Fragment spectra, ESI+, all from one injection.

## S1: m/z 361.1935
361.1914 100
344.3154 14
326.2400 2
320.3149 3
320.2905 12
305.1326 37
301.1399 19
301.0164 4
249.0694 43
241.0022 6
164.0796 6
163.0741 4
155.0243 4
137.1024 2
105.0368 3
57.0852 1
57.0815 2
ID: Unassigned. Eluted at 280 s.

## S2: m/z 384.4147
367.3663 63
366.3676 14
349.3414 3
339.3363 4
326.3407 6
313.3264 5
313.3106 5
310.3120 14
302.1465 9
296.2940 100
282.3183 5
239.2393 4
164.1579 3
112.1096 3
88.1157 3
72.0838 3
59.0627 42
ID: Unassigned. Eluted at 280 s.

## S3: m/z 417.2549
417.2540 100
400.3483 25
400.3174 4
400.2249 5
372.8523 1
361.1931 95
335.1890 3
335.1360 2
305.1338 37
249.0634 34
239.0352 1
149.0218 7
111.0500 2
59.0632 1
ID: No annotation. Eluted at 280 s.

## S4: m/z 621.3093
621.3098 100 precursor
565.2490 20 C29H43O7P2+ (loss of C4H8)
509.1829 28 C25H35O7P2+
453.1225 9 C21H27O7P2+
433.1577 2
397.0592 1 C17H19O7P2+
377.0923 1
335.1781 5
297.1241 1
279.1151 5
271.2053 3 C19H27O+
244.9984 1
243.1734 1
241.1914 1
241.0641 1
223.0521 5 C11H12O3P+
215.1428 1 C15H19O+
213.1618 1
ID: Likely formula C33H50O7P2 ([M+H]+, ion C33H51O7P2+). Class: Benzene and substituted derivatives. Eluted at 283 s.
Candidates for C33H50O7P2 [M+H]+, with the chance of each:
  CC(C)(C)c1ccc(OP2OCC3(CO2)COP(=O)(Oc2ccc(C(C)(C)C)cc2C(C)(C)C)OC3)c(C(C)(C)C)c1, p=0.30
  CC(C)(C)c1ccc(OP2(=O)OCC3(CO2)COP(=O)(c2ccc(C(C)(C)C)cc2C(C)(C)C)OC3)c(C(C)(C)C)c1 (in silico), p=0.04
  other, p=0.66

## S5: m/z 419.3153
419.3142 100 precursor
401.3455 1
293.1755 11 C17H25O4+
275.1626 21 C17H23O3+
167.0338 5 C8H7O4+
149.0224 76 C8H5O3+
127.1470 14 C9H19+
121.0294 2
85.1027 11
71.0876 14
57.0726 6
ID: Composition C26H43O4+; not identified further. Class: Benzene and substituted derivatives. Eluted at 288 s.

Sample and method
Species: Mus musculus
Study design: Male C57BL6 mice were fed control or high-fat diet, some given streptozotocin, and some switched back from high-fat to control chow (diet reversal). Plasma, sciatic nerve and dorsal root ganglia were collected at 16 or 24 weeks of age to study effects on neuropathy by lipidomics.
Run details: time: 16 weeks of age; material: dorsal root ganglia; strain: C57BL/6; treatment: control diet
Data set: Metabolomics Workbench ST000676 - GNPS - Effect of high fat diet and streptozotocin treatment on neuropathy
